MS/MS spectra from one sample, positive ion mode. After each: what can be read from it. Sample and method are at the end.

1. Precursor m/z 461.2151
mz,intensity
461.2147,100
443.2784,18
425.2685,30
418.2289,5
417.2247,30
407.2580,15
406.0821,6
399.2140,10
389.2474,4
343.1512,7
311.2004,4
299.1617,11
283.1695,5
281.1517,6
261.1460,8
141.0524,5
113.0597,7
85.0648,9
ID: Likely formula C23H34O8 ([M+Na]+, ion C23H34NaO8+). Confidence 0.98. It comes off at 4.9 min.
Chance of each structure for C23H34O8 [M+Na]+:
Ascospiroketal B, CC(CC=CC=CC1CCC2(CC3OC(=O)C(C)(CO)C3O2)O1)OC(=O)C(C)C(C)O 0.09
Ascospiroketal A, CC(CC=CC=CC1CCC2(CC3OCC(C)(C(=O)O)C3O2)O1)OC(=O)C(C)C(C)O 0.07
not listed 0.84
Annotated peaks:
m/z 85.0648 C5H9O+
m/z 113.0597 C6H9O2+
m/z 141.0524 C5H10NaO3+
m/z 261.1460 C14H22NaO3+
m/z 281.1517 C17H22NaO2+ loss of C6H12O6
m/z 283.1695 C19H23O2+ loss of C4H11NaO6
m/z 299.1617 C17H24NaO3+ loss of C6H10O5
m/z 311.2004 C21H27O2+ loss of C2H7NaO6
m/z 343.1512 C18H24NaO5+ loss of C5H10O3
m/z 399.2140 C22H32NaO5+ loss of CH2O3
m/z 417.2247 C22H34NaO6+ loss of CO2
m/z 461.2147 precursor

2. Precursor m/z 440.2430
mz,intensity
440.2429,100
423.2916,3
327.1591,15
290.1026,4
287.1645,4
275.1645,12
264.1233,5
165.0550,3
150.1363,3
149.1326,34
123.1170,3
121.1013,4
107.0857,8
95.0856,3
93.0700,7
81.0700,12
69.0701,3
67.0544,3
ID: Tentative composition C26H34NO5+. Confidence 0.65. It comes off at 6.3 min.
Annotated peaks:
m/z 67.0544 C5H7+
m/z 69.0701 C5H9+
m/z 81.0700 C6H9+
m/z 93.0700 C7H9+
m/z 95.0856 C7H11+
m/z 107.0857 C8H11+
m/z 121.1013 C9H13+
m/z 123.1170 C9H15+
m/z 149.1326 C11H17+
m/z 165.0550 C9H9O3+
m/z 264.1233 C14H18NO4+ loss of C12H16O
m/z 275.1645 C17H23O3+ loss of C9H11NO2
m/z 287.1645 C18H23O3+ loss of C8H11NO2
m/z 290.1026 C15H16NO5+ loss of C11H18
m/z 327.1591 C20H23O4+ loss of C6H11NO
m/z 440.2429 precursor

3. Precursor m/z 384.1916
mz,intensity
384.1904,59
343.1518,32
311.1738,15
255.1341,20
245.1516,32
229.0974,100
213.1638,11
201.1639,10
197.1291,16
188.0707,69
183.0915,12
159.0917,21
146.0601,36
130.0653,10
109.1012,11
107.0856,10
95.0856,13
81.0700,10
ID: Likely formula C21H25N3O4 ([M+H]+, ion C21H26N3O4+). Confidence 0.92. It comes off at 4.4 min.
Annotated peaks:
m/z 81.0700 C6H9+
m/z 95.0856 C7H11+
m/z 107.0856 C8H11+
m/z 109.1012 C8H13+
m/z 130.0653 C9H8N+
m/z 146.0601 C9H8NO+
m/z 159.0917 C10H11N2+
m/z 183.0915 C12H11N2+
m/z 188.0707 C11H10NO2+ loss of C10H16N2O2
m/z 197.1291 C10H17N2O2+ loss of C11H9NO2
m/z 201.1639 C15H21+ loss of C6H5N3O4
m/z 213.1638 C16H21+ loss of C5H5N3O4
m/z 229.0974 C13H13N2O2+ loss of C8H13NO2
m/z 245.1516 C14H19N3O+•
m/z 255.1341 C12H19N2O4+ loss of C9H7N
m/z 343.1518 C18H21N3O4+•
m/z 384.1904 precursor

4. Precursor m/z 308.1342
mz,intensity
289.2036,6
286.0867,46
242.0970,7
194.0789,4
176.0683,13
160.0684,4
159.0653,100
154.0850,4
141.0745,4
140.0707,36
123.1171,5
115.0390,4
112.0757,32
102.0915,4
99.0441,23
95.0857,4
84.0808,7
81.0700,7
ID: The ion is C12H22NO8+. Confidence 0.97. It comes off at 3.8 min.
Annotated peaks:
m/z 81.0700 C6H9+
m/z 99.0441 C5H7O2+
m/z 115.0390 C5H7O3+ loss of C7H15NO5
m/z 123.1171 C9H15+ loss of C3H7NO8
m/z 159.0653 C7H11O4+ loss of C5H11NO4

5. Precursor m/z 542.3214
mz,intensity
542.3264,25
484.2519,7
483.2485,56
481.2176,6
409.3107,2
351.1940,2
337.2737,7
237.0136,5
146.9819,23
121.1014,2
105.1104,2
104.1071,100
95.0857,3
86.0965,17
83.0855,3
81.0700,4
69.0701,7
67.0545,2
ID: Likely formula C26H50NO7P ([M+Na]+, ion C26H50NNaO7P+). Confidence 0.96. It comes off at 6.2 min.
Annotated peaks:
m/z 69.0701 C5H9+
m/z 86.0965 C5H12N+
m/z 104.1071 C5H14NO+
m/z 146.9819 C2H5NaO4P+
m/z 237.0136 C5H11NaO7P+
m/z 337.2737 C21H37O3+
m/z 483.2485 C23H41NaO7P+ loss of C3H9N
m/z 542.3264 precursor

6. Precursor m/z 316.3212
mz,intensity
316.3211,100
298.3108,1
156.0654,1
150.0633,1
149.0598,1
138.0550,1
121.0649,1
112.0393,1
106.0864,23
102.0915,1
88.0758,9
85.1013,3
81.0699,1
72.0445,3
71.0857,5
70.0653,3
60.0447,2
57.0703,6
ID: Level 3: related to the [M+H]+ ion of 2,2'-(Tetradecylimino)diethanol, CCCCCCCCCCCCCCN(CCO)CCO, with +CH2 (+14.0157 Da). So [M+H]+ of C19H41NO2. Treat the relationship as a lead only. It comes off at 6.0 min.
Annotated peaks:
m/z 57.0703 C4H9+
m/z 60.0447 C2H6NO+
m/z 70.0653 C4H8N+
m/z 71.0857 C5H11+
m/z 85.1013 C6H13+
m/z 88.0758 C4H10NO+
m/z 102.0915 C5H12NO+
m/z 106.0864 C4H12NO2+
m/z 298.3108 C19H40NO+ loss of H2O
m/z 316.3211 precursor

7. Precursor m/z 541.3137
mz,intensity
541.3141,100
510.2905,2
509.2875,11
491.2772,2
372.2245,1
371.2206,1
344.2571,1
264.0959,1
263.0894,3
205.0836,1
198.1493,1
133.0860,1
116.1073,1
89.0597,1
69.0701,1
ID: Likely formula C30H46O7 ([M+Na]+, ion C30H46NaO7+). Confidence 0.97. It comes off at 6.8 min.
Annotated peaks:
m/z 69.0701 C5H9+
m/z 205.0836 C10H14NaO3+
m/z 263.0894 C12H16NaO5+
m/z 509.2875 C29H42NaO6+ loss of CH4O
m/z 541.3141 precursor

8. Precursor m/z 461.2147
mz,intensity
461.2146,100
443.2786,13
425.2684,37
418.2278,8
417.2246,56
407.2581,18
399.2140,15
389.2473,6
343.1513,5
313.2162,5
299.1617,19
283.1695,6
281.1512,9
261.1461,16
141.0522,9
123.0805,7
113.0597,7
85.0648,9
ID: Likely formula C23H34O8 ([M+Na]+, ion C23H34NaO8+). Confidence 0.99. It comes off at 4.5 min.
Chance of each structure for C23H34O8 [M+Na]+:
Ascospiroketal B, CC(CC=CC=CC1CCC2(CC3OC(=O)C(C)(CO)C3O2)O1)OC(=O)C(C)C(C)O 0.09
Ascospiroketal A, CC(CC=CC=CC1CCC2(CC3OCC(C)(C(=O)O)C3O2)O1)OC(=O)C(C)C(C)O 0.07
not listed 0.84
Annotated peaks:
m/z 85.0648 C5H9O+
m/z 113.0597 C6H9O2+
m/z 123.0805 C8H11O+
m/z 141.0522 C5H10NaO3+
m/z 261.1461 C14H22NaO3+
m/z 281.1512 C17H22NaO2+ loss of C6H12O6
m/z 283.1695 C19H23O2+ loss of C4H11NaO6
m/z 299.1617 C17H24NaO3+ loss of C6H10O5
m/z 313.2162 C21H29O2+ loss of C2H5NaO6
m/z 343.1513 C18H24NaO5+ loss of C5H10O3
m/z 399.2140 C22H32NaO5+ loss of CH2O3
m/z 417.2246 C22H34NaO6+ loss of CO2
m/z 461.2146 precursor

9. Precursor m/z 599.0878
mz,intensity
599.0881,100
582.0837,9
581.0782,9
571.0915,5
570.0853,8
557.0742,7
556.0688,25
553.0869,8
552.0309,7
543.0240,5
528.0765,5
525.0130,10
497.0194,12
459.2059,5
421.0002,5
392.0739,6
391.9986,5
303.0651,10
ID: Level 4: C19H16F2N10O9S | [M+H]+. It comes off at 5.0 min.
Annotated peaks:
m/z 497.0194 C14H7F2N10O7S+ loss of C5H10O2
m/z 525.0130 C15H7F2N10O8S+ loss of C4H10O
m/z 528.0765 C18H16F2N7O8S+ loss of CHN3O
m/z 543.0240 C15H9F2N10O9S+ loss of C4H8
m/z 570.0853 C18H16F2N10O8S+•
m/z 571.0915 C18H17F2N10O8S+ loss of CO
m/z 581.0782 C19H15F2N10O8S+ loss of H2O
m/z 582.0837 C19H16F2N10O8S+•
m/z 599.0881 precursor

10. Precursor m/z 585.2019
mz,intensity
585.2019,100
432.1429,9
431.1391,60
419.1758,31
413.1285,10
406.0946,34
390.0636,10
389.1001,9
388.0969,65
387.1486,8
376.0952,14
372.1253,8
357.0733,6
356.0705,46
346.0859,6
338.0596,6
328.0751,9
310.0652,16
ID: Best formula C26H26F2N8O6 as [M+H]+; not identified further. It comes off at 4.8 min.

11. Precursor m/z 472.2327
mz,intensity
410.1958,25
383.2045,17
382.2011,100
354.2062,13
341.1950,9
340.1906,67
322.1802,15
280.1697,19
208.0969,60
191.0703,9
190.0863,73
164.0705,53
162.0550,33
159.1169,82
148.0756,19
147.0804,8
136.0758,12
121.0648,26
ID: The ion is C26H34NO7+. Confidence 0.93. It comes off at 4.6 min.
Annotated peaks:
m/z 121.0648 C8H9O+
m/z 136.0758 C8H10NO+
m/z 147.0804 C10H11O+
m/z 148.0756 C9H10NO+
m/z 159.1169 C12H15+
m/z 162.0550 C9H8NO2+
m/z 164.0705 C9H10NO2+
m/z 190.0863 C11H12NO2+
m/z 191.0703 C11H11O3+
m/z 208.0969 C11H14NO3+
m/z 280.1697 C19H22NO+ loss of C7H12O6
m/z 322.1802 C21H24NO2+ loss of C5H10O5
m/z 340.1906 C21H26NO3+ loss of C5H8O4
m/z 354.2062 C22H28NO3+ loss of C4H6O4
m/z 382.2011 C23H28NO4+ loss of C3H6O3
m/z 410.1958 C24H28NO5+ loss of C2H6O2

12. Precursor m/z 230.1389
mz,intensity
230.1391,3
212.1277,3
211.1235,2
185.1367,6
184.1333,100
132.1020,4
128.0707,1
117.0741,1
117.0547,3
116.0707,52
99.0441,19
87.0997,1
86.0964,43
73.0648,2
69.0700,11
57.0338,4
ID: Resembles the [M+H]+ spectrum of 2-methyl-2-(piperidin-1-yl)propanoic acid (CC(C)(C(=O)O)N1CCCCC1, m/z 172.1332); the precursor differs by +C2H2O2. Ion C11H20NO4+, neutral C11H19NO4. The formula is firmer than the structure. It comes off at 3.1 min.
Annotated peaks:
m/z 69.0700 C5H9+ loss of C6H11NO4
m/z 86.0964 C5H12N+ loss of C6H8O4
m/z 99.0441 C5H7O2+ loss of C6H13NO2
m/z 116.0707 C5H10NO2+ loss of C6H10O2
m/z 117.0547 C5H9O3+ loss of C6H11NO
m/z 128.0707 C6H10NO2+ loss of C5H10O2
m/z 184.1333 C10H18NO2+ loss of CH2O2
m/z 230.1391 precursor

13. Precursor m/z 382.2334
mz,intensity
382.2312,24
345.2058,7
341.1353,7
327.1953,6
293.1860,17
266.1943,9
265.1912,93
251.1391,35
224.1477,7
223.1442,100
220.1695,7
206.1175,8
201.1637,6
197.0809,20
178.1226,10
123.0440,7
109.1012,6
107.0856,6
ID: Level 4: C19H31N3O5 | [M+H]+. It comes off at 4.3 min.
Annotated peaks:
m/z 107.0856 C8H11+
m/z 109.1012 C8H13+
m/z 123.0440 C7H7O2+
m/z 178.1226 C11H16NO+
m/z 197.0809 C10H13O4+ loss of C9H19N3O
m/z 201.1637 C15H21+ loss of C4H11N3O5
m/z 206.1175 C12H16NO2+ loss of C7H16N2O3
m/z 220.1695 C14H22NO+ loss of C5H10N2O4
m/z 223.1442 C12H19N2O2+ loss of C7H13NO3
m/z 251.1391 C13H19N2O3+ loss of C6H13NO2
m/z 265.1912 C15H25N2O2+ loss of C4H7NO3
m/z 293.1860 C16H25N2O3+ loss of C3H7NO2
m/z 382.2312 precursor

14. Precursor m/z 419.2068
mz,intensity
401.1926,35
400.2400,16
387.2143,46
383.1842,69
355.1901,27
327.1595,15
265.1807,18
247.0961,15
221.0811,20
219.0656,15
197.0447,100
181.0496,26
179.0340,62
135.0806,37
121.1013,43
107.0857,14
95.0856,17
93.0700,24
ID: Likely formula C23H30O7 ([M+H]+, ion C23H31O7+). Confidence 0.79. It comes off at 6.1 min.
Annotated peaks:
m/z 93.0700 C7H9+
m/z 95.0856 C7H11+
m/z 107.0857 C8H11+
m/z 121.1013 C9H13+
m/z 135.0806 C9H11O+
m/z 179.0340 C9H7O4+
m/z 181.0496 C9H9O4+
m/z 197.0447 C9H9O5+
m/z 219.0656 C12H11O4+
m/z 221.0811 C12H13O4+ loss of C11H18O3
m/z 247.0961 C14H15O4+ loss of C9H16O3
m/z 265.1807 C16H25O3+ loss of C7H6O4
m/z 327.1595 C20H23O4+ loss of C3H8O3
m/z 355.1901 C22H27O4+ loss of CH2O2 + H2O
m/z 383.1842 C23H27O5+ loss of 2 H2O

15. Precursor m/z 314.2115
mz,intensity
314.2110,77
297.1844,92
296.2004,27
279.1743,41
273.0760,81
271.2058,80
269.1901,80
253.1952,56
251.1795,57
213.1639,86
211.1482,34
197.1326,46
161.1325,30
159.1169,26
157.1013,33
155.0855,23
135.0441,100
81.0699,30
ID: Tentative composition C20H28NO2+. Confidence 0.61. It comes off at 5.4 min.
Annotated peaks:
m/z 81.0699 C6H9+
m/z 135.0441 C8H7O2+ loss of C12H21N
m/z 155.0855 C12H11+ loss of C8H17NO2
m/z 157.1013 C12H13+ loss of C8H15NO2
m/z 159.1169 C12H15+ loss of C8H13NO2
m/z 161.1325 C12H17+ loss of C8H11NO2
m/z 197.1326 C15H17+ loss of C5H11NO2
m/z 211.1482 C16H19+ loss of C4H9NO2
m/z 213.1639 C16H21+ loss of C4H7NO2
m/z 251.1795 C19H23+ loss of CH5NO2
m/z 253.1952 C19H25+ loss of CH3NO2
m/z 269.1901 C19H25O+ loss of CH3NO
m/z 271.2058 C19H27O+ loss of HNCO
m/z 279.1743 C20H23O+ loss of H2O + NH3
m/z 296.2004 C20H26NO+ loss of H2O
m/z 297.1844 C20H25O2+ loss of NH3
m/z 314.2110 precursor

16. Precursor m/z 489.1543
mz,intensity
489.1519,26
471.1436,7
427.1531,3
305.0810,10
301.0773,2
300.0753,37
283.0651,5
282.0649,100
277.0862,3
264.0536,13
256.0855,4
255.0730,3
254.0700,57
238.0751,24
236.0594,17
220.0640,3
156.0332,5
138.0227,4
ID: Level 4: C19H18F2N10O4 | [M+H]+. It comes off at 2.7 min.
Annotated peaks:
m/z 236.0594 C6H8F2N5O3+
m/z 238.0751 C6H10F2N5O3+
m/z 254.0700 C6H10F2N5O4+
m/z 282.0649 C11H5FN9+
m/z 300.0753 C11H7FN9O+ loss of C8H12FNO3
m/z 471.1436 C19H17F2N10O3+ loss of H2O
m/z 489.1519 precursor

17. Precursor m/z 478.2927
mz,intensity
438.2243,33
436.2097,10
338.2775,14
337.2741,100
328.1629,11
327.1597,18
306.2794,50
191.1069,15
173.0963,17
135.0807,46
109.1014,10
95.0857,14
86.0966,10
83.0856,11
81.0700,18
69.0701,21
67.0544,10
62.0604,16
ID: lysophosphatidylethanolamine; LPE 18:2; C23H44NO7P; [M+H]+. It comes off at 6.3 min.
Annotated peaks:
m/z 62.0604 C2H8NO+
m/z 67.0544 C5H7+
m/z 69.0701 C5H9+
m/z 81.0700 C6H9+
m/z 83.0856 C6H11+
m/z 95.0857 C7H11+
m/z 109.1014 C8H13+
m/z 135.0807 C9H11O+
m/z 173.0963 C12H13O+
m/z 191.1069 C12H15O2+
m/z 306.2794 C20H36NO+ loss of C3H9O6P
m/z 337.2741 C21H37O3+ loss of C2H8NO4P

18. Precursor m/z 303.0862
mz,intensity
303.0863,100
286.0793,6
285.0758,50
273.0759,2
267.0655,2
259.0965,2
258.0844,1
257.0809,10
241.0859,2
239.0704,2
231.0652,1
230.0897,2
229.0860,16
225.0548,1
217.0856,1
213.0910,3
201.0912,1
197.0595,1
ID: Level 3: related to the [M+H]+ ion of (R)Semivioxanthin, COc1cc(O)c2c(O)c3c(cc2c1)CC(C)OC3=O, with +CO (+27.9949 Da). Ion C16H15O6+, neutral C16H14O6. The link is tentative. It comes off at 4.1 min.
Annotated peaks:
m/z 197.0595 C13H9O2+ loss of C3H6O4
m/z 201.0912 C13H13O2+ loss of C3H2O4
m/z 225.0548 C14H9O3+ loss of C2H6O3
m/z 229.0860 C14H13O3+ loss of C2H2O3
m/z 239.0704 C15H11O3+ loss of CH2O2 + H2O
m/z 257.0809 C15H13O4+ loss of CH2O2
m/z 267.0655 C16H11O4+ loss of 2 H2O
m/z 285.0758 C16H13O5+ loss of H2O
m/z 303.0863 precursor

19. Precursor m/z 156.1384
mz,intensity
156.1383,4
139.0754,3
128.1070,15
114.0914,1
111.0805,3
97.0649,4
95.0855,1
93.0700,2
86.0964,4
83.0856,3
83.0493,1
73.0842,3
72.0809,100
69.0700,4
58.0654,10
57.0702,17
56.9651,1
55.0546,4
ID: The ion is C9H18NO+. Confidence 1.00. It comes off at 3.5 min.
Annotated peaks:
m/z 57.0702 C4H9+ loss of C5H9NO
m/z 58.0654 C3H8N+ loss of C6H10O
m/z 72.0809 C4H10N+ loss of C5H8O
m/z 128.1070 C7H14NO+ loss of C2H4
m/z 156.1383 precursor

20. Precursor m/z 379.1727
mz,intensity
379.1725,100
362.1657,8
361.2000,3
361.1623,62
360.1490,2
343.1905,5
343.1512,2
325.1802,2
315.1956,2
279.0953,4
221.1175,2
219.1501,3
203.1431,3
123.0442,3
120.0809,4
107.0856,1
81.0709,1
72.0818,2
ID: Likely formula C18H28O7 ([M+Na]+, ion C18H28NaO7+). Confidence 0.96. It comes off at 3.5 min.
Annotated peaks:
m/z 123.0442 C7H7O2+
m/z 203.1431 C14H19O+ loss of C4H9NaO6
m/z 361.1623 C18H26NaO6+ loss of H2O
m/z 379.1725 precursor

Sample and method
Organism: Alternaria
Instrument: Q Exactive
Sample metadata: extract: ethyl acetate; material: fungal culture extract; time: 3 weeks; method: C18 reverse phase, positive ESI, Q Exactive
Title: Chemical and Genetic Fungal Diversity
